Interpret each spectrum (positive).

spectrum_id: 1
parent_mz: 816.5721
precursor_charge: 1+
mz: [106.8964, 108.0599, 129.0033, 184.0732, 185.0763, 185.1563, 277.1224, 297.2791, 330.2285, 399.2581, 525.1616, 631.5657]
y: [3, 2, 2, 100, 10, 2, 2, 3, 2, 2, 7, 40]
label: [null, null, null, null, null, null, null, null, null, null, null, "C41H75O4+"]
Call: Level 3: PS 38:2 | C44H82NO10P | [M+H]+. Observed at 25.5 min.

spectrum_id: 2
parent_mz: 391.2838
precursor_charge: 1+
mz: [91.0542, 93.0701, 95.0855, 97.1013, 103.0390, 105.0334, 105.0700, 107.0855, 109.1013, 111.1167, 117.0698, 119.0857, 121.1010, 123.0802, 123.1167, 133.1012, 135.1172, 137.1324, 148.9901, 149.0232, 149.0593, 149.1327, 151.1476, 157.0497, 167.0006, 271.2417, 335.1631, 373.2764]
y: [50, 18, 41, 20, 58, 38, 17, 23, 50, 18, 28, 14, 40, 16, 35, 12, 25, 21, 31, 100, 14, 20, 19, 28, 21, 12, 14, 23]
label: ["C7H7+", "C7H9+", "C7H11+", "C7H13+", "C4H7O3+", "C7H5O+", "C8H9+", "C8H11+", "C8H13+", "C8H15+", "C9H9+", "C9H11+", "C9H13+", "C8H11O+", "C9H15+", "C10H13+", "C10H15+", "C10H17+", null, "C8H5O3+", "C9H9O2+", "C11H17+", "C11H19+", "C7H9O4+", null, "C20H31+", null, null]
Call: Composition C24H39O4+; not identified further. Observed at 22.3 min.

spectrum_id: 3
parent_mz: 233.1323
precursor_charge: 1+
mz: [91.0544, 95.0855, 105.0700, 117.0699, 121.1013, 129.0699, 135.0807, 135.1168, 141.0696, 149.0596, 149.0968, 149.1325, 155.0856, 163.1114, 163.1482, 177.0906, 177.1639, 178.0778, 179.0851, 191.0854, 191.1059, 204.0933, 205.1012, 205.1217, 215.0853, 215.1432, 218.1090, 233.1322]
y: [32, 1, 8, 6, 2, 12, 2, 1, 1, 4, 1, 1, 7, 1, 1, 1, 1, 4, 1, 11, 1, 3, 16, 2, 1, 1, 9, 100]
label: ["C7H7+", null, "C8H9+", "C9H9+", null, "C10H9+", null, null, null, null, null, null, "C12H11+ (loss of C6H6)", null, null, null, null, "C14H10+•", "C14H11+ (loss of C4H6)", "C15H11+ (loss of C3H6)", null, null, "C16H13+ (loss of C2H4)", null, null, null, "C17H14+•", "C18H17+ (precursor)"]
Call: Composition C18H17+; not identified further. Observed at 26.3 min.

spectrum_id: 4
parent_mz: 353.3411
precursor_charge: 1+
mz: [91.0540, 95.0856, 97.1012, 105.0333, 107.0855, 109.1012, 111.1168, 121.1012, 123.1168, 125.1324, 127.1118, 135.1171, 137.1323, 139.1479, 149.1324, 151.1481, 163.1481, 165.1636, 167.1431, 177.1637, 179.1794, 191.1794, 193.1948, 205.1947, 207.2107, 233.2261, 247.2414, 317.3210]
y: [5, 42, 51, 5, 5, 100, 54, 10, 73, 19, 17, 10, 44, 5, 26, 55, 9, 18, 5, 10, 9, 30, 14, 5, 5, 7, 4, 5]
label: ["C7H7+", "C7H11+", "C7H13+", null, "C8H11+", "C8H13+", "C8H15+", "C9H13+", "C9H15+", "C9H17+", "C8H15O+", "C10H15+", "C10H17+", "C10H19+", "C11H17+", "C11H19+", "C12H19+", "C12H21+", "C11H19O+", "C13H21+", "C13H23+", "C14H23+", "C14H25+", null, "C15H27+", null, null, "C23H41+ (loss of 2 H2O)"]
Call: C23H45O2+; most likely C23H44O2 as [M+H]+. No structure assigned. Observed at 26.3 min.

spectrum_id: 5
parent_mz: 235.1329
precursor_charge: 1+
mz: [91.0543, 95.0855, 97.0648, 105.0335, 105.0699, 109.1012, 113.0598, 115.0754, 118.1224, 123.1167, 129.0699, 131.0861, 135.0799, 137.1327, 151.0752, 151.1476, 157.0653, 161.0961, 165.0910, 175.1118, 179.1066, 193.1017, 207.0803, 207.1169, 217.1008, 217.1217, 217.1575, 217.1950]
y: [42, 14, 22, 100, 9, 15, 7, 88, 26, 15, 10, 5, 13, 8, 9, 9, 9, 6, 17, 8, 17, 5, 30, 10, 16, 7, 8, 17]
label: ["C7H7+", "C7H11+", "C6H9O+", "C7H5O+", "C8H9+", "C8H13+", "C6H9O2+", "C6H11O2+", null, "C9H15+", "C10H9+", "C10H11+", "C9H11O+", "C10H17+ (loss of C4H2O3)", "C9H11O2+ (loss of C5H8O)", "C11H19+ (loss of C3O3)", "C11H9O+ (loss of C3H10O2)", "C11H13O+ (loss of C3H6O2)", "C10H13O2+ (loss of C4H6O)", "C12H15O+ (loss of C2H4O2)", "C11H15O2+ (loss of C3H4O)", null, null, null, null, "C14H17O2+ (loss of H2O)", null, null]
Call: C14H19O3+; most likely C14H18O3 as [M+H]+. No structure assigned. Observed at 22.5 min.
Ranked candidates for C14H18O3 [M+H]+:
- O=C(O)C(O)(c1ccccc1)C1CCCCC1 0.11
- other 0.89

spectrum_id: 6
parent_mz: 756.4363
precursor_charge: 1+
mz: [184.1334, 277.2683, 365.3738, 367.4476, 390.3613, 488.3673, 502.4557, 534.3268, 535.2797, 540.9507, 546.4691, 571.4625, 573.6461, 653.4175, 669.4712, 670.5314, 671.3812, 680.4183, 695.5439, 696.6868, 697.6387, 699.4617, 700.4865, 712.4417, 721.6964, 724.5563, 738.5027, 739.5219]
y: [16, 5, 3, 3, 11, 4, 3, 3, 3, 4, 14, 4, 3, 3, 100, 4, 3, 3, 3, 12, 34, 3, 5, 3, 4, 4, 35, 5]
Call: Unknown. Observed at 25.9 min.

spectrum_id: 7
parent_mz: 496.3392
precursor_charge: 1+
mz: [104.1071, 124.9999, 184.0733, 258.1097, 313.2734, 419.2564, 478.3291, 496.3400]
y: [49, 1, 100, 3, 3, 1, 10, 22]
label: ["C5H14NO+", null, "C5H15NO4P+", null, null, null, "C24H49NO6P+ (loss of H2O)", "C24H51NO7P+ (precursor)"]
Call: lysophosphatidylcholine; LPC 16:0; C24H50NO7P; [M+H]+. Observed at 23.1 min.

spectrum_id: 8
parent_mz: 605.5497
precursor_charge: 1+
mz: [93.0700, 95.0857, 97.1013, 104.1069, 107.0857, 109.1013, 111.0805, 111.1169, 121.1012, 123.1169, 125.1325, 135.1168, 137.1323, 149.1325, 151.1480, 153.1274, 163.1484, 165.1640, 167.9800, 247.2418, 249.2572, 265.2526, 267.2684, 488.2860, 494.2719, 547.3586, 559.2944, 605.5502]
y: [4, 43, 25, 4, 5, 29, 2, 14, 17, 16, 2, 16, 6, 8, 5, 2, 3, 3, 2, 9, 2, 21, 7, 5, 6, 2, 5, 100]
label: ["C7H9+", "C7H11+", "C7H13+", null, "C8H11+", "C8H13+", null, "C8H15+", "C9H13+", "C9H15+", "C9H17+", "C10H15+", "C10H17+", "C11H17+", "C11H19+", "C10H17O+", "C12H19+", "C12H21+", null, "C18H31+", "C18H33+", "C18H33O+", "C18H35O+", null, null, null, null, "C39H73O4+ (precursor)"]
Call: Composition C39H73O4+; not identified further. Likely class: Glycerolipids. Observed at 25.8 min.

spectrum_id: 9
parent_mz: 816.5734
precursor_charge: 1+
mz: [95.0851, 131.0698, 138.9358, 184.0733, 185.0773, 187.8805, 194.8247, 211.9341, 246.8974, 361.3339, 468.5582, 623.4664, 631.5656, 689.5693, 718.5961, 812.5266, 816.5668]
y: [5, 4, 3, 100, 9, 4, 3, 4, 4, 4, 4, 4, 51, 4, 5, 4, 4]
label: ["C7H11+", null, null, null, null, null, null, null, null, null, null, "C33H68O8P+", "C41H75O4+", "C43H77O6+", "C44H80NO6+ (loss of H3PO4)", null, "C44H83NO10P+ (precursor)"]
Call: Fragments are those of a phosphatidylserine. Mass fits PS 38:2, C44H82NO10P, as [M+H]+. Sum composition; the individual chains are not resolved. Observed at 22.8 min.

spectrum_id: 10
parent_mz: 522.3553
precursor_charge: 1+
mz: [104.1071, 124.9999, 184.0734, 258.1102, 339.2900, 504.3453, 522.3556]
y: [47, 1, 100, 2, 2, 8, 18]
label: ["C5H14NO+", null, "C5H15NO4P+", null, null, "C26H51NO6P+ (loss of H2O)", "C26H53NO7P+ (precursor)"]
Call: LPC 18:1, C26H52NO7P, [M+H]+; lysophosphatidylcholine by its class-specific fragments. Observed at 23.4 min.

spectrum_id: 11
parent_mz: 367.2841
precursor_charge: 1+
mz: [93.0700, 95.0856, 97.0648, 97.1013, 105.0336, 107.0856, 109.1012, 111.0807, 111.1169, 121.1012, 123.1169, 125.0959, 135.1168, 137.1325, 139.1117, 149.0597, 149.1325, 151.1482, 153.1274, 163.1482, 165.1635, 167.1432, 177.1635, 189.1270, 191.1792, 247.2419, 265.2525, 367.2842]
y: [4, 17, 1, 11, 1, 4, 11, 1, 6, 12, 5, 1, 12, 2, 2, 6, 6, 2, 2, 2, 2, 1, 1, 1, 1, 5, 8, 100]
label: ["C7H9+", "C7H11+", "C6H9O+", "C7H13+", null, "C8H11+", "C8H13+", "C7H11O+", "C8H15+", "C9H13+", "C9H15+", "C8H13O+", "C10H15+", "C10H17+", "C9H15O+", null, "C11H17+", "C11H19+", "C10H17O+", "C12H19+", "C12H21+", "C11H19O+", "C13H21+", null, "C14H23+", "C18H31+", "C18H33O+", "C22H39O4+ (precursor)"]
Call: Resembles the [M+H-H2O]+ spectrum of MG 18:1 (m/z 339.2894); the precursor differs by +CO. Ion formula C22H39O4+. The scaffold is a hypothesis. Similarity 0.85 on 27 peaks. Observed at 22.6 min.

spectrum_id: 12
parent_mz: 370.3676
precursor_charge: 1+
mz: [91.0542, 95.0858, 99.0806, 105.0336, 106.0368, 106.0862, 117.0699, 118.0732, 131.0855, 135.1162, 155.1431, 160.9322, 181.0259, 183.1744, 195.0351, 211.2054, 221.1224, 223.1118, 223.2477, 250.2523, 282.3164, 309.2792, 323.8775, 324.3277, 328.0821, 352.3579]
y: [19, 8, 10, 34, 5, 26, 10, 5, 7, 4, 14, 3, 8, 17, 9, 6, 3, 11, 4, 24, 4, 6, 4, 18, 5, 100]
label: ["C7H7+", "C7H11+", "C6H11O+", null, null, "C4H12NO2+", null, null, null, "C10H15+", "C10H19O+", null, null, "C12H23O+", null, "C14H27O+", null, null, null, null, "C19H40N+ (loss of C4H8O2)", null, null, "C21H42NO+ (loss of C2H6O)", null, "C23H46NO+ (loss of H2O)"]
Call: Composition C23H48NO2+; not identified further. Observed at 25.6 min.

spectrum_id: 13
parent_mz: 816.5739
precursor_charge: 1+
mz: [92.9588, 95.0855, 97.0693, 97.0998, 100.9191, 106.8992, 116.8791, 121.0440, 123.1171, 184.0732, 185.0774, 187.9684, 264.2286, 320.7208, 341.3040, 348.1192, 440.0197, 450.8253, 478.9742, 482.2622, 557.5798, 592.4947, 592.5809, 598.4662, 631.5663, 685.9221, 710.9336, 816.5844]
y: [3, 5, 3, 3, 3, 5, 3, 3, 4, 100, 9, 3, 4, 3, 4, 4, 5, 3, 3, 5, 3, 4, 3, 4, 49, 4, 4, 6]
label: [null, "C7H11+", null, null, null, null, null, null, null, null, null, null, null, null, "C21H41O3+", null, null, null, null, null, null, null, null, "C34H64NO7+", "C41H75O4+", null, null, "C44H83NO10P+ (precursor)"]
Call: Fragments are those of a phosphatidylserine. Mass fits PS 38:2, C44H82NO10P, as [M+H]+. Observed at 23.9 min.

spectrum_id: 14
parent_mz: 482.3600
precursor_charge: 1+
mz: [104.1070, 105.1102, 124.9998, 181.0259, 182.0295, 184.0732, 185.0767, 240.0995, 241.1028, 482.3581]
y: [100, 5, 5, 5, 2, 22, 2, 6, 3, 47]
label: ["C5H14NO+", null, "C2H6O4P+", "C5H10O5P+", null, "C5H15NO4P+", null, "C8H19NO5P+", null, "C24H53NO6P+ (precursor)"]
Call: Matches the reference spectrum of LPC O-16:0: C24H52NO6P, ion [M+H]+. (ether lysophosphatidylcholine). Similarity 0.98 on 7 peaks. Observed at 23.1 min.

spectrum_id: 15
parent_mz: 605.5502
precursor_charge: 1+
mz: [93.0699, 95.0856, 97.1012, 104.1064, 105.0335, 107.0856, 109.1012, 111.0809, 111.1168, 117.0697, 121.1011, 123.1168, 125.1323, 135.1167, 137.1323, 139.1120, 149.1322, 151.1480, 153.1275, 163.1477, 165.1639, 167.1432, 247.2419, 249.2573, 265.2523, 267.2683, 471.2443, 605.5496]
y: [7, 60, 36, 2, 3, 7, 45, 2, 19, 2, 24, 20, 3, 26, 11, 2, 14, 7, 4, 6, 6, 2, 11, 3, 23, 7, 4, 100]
label: ["C7H9+", "C7H11+", "C7H13+", null, "C7H5O+", "C8H11+", "C8H13+", null, "C8H15+", null, "C9H13+", "C9H15+", "C9H17+", "C10H15+", "C10H17+", null, "C11H17+", "C11H19+", "C10H17O+", "C12H19+", "C12H21+", null, "C18H31+", "C18H33+", "C18H33O+", "C18H35O+", null, "C39H73O4+ (precursor)"]
Call: Composition C39H73O4+; not identified further. Observed at 23.2 min.

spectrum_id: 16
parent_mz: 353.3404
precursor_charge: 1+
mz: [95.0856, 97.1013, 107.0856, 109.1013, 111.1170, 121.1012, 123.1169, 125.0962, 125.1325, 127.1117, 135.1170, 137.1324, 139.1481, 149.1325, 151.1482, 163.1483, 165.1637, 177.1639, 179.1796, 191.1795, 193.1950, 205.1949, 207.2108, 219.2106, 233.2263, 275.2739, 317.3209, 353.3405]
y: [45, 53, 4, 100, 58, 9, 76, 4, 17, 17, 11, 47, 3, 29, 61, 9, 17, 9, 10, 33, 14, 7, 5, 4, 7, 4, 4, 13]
label: ["C7H11+", "C7H13+", "C8H11+", "C8H13+", "C8H15+", "C9H13+", "C9H15+", null, "C9H17+", "C8H15O+", "C10H15+", "C10H17+", null, "C11H17+", "C11H19+", "C12H19+", "C12H21+", "C13H21+", "C13H23+", "C14H23+", "C14H25+", null, "C15H27+", null, null, "C20H35+ (loss of C3H10O2)", "C23H41+ (loss of 2 H2O)", "C23H45O2+ (precursor)"]
Call: C23H45O2+; most likely C23H44O2 as [M+H]+. No structure assigned. Observed at 25.2 min.

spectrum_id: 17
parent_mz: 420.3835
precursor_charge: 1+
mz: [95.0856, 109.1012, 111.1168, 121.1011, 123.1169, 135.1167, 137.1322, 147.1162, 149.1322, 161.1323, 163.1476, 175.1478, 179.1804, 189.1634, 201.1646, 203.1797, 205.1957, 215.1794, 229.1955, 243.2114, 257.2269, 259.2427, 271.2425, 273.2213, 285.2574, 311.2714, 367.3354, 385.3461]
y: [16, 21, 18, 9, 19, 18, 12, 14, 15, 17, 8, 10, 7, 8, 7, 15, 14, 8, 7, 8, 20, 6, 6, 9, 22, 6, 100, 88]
label: ["C7H11+", "C8H13+", "C8H15+", "C9H13+", "C9H15+", "C10H15+", "C10H17+", "C11H15+", "C11H17+", "C12H17+", "C12H19+", "C13H19+", "C13H23+", "C14H21+", "C15H21+", "C15H23+", "C15H25+", "C16H23+", "C17H25+", null, null, "C19H31+", null, null, null, null, "C27H43+ (loss of 2 H2O + NH3)", "C27H45O+ (loss of H2O + NH3)"]
Call: C27H50NO2+; most likely C27H46O2 as [M+NH4]+. No structure assigned. Observed at 21.9 min.
Ranked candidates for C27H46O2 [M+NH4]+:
- 25-Hydroxycholesterol, CC(CCCC(C)(C)O)C1CCC2C3CC=C4CC(O)CCC4(C)C3CCC12C 0.28
- cholest-5-ene-3beta,24-diol, CC(C)C(O)CCC(C)C1CCC2C3CC=C4CC(O)CCC4(C)C3CCC12C 0.15
- 20S-Hydroxycholesterol, CC(C)CCCC(C)(O)C1CCC2C3CC=C4CC(O)CCC4(C)C3CCC21C 0.03
- other 0.54

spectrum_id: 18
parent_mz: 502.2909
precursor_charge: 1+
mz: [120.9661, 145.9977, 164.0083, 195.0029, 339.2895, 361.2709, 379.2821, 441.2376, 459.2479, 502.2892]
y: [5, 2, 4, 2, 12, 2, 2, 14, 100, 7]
label: [null, "C2H6NNaO3P+", "C2H8NNaO4P+", "C3H9NaO6P+", "C21H39O3+", "C21H38NaO3+", "C21H40NaO4+", "C21H39NaO6P+ (loss of C2H7NO)", "C21H41NaO7P+ (loss of C2H5N)", "C23H46NNaO7P+ (precursor)"]
Call: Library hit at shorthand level: LPE 18:1 | C23H46NO7P | [M+Na]+. Double-bond position and branching are not determined. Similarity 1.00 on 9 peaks. Observed at 22.4 min.

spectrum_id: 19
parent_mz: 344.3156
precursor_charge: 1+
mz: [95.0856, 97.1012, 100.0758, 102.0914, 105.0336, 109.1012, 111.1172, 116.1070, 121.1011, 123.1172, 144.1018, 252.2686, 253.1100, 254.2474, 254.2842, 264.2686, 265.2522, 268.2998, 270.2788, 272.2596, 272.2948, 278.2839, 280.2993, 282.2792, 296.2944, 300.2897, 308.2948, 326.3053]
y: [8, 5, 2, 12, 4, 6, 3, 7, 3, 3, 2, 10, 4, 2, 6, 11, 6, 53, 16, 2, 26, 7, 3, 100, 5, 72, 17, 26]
label: ["C7H11+", "C7H13+", null, "C5H12NO+", null, "C8H13+", null, "C6H14NO+", null, null, null, "C17H34N+ (loss of C3H8O3)", null, null, "C17H36N+ (loss of C3H6O3)", "C18H34N+ (loss of C2H8O3)", "C18H33O+ (loss of C2H9NO2)", "C18H38N+ (loss of C2H4O3)", "C17H36NO+ (loss of C3H6O2)", null, "C17H38NO+ (loss of C3H4O2)", "C19H36N+ (loss of CH6O3)", null, "C18H36NO+ (loss of C2H6O2)", "C19H38NO+ (loss of CH4O2)", "C18H38NO2+ (loss of C2H4O)", "C20H38NO+ (loss of 2 H2O)", "C20H40NO2+ (loss of H2O)"]
Call: Tentative composition C20H42NO3+. Observed at 25.8 min.

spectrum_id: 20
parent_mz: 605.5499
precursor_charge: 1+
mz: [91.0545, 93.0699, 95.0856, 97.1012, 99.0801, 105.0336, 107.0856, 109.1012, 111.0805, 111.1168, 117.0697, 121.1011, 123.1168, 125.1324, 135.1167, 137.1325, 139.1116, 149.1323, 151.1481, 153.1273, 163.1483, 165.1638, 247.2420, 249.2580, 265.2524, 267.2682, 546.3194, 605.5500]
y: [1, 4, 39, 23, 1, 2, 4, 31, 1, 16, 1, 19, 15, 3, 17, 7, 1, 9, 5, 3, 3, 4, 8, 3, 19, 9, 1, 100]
label: [null, "C7H9+", "C7H11+", "C7H13+", null, null, "C8H11+", "C8H13+", null, "C8H15+", null, "C9H13+", "C9H15+", "C9H17+", "C10H15+", "C10H17+", null, "C11H17+", "C11H19+", "C10H17O+", "C12H19+", "C12H21+", "C18H31+", "C18H33+", "C18H33O+", "C18H35O+", null, "C39H73O4+ (precursor)"]
Call: C39H73O4+; most likely C39H74O5 as [M+H-H2O]+. No structure assigned. Likely class: Glycerolipids. Observed at 24.3 min.

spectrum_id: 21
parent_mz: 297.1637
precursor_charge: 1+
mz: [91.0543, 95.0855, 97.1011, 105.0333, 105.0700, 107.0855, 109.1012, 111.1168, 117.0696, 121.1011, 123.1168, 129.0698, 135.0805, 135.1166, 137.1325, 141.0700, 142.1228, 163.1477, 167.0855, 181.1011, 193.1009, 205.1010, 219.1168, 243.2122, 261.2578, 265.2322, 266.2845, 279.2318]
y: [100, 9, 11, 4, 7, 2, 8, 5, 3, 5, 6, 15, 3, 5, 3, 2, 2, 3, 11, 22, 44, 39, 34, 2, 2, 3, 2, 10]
label: ["C7H7+", "C7H11+", "C7H13+", null, "C8H9+", null, "C8H13+", null, null, "C9H13+", null, "C10H9+", null, null, null, null, null, null, "C13H11+", "C14H13+", "C15H13+", "C16H13+ (loss of C7H8)", "C17H15+ (loss of C6H6)", null, null, null, null, null]
Call: Composition C23H21+; not identified further. Observed at 24.8 min.

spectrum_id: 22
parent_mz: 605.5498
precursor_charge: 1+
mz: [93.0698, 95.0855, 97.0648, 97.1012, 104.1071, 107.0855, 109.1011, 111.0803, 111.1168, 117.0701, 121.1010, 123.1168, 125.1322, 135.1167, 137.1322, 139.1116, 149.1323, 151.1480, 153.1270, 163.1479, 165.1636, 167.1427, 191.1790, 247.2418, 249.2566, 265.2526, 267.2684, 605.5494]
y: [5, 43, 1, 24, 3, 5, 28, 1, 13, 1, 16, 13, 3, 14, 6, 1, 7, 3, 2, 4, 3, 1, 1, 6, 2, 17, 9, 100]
label: ["C7H9+", "C7H11+", null, "C7H13+", null, "C8H11+", "C8H13+", null, "C8H15+", null, "C9H13+", "C9H15+", "C9H17+", "C10H15+", "C10H17+", null, "C11H17+", "C11H19+", "C10H17O+", "C12H19+", "C12H21+", null, null, "C18H31+", null, "C18H33O+", "C18H35O+", "C39H73O4+ (precursor)"]
Call: C39H73O4+; most likely C39H74O5 as [M+H-H2O]+. No structure assigned. Likely class: Glycerolipids. Observed at 22.1 min.

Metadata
Source: Homo sapiens
Instrument: LTQ Orbitrap Velos
Study design: Lipidomics of primary human airway epithelial cells infected with recombinant icMERS-CoV or mock-treated, sampled over a 0 to 48 h time course. The design compares infected with time-matched mock cells to define the host lipid response.
Method: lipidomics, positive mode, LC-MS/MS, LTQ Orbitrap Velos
Time: 12 h
Extract: MPLEx chloroform/methanol, lipid phase
Material: primary human airway epithelial cells
Treatment: icMERS-CoV infection
Data set: Primary human airway epithelial cells lipidome response to an icMERS coronavirus
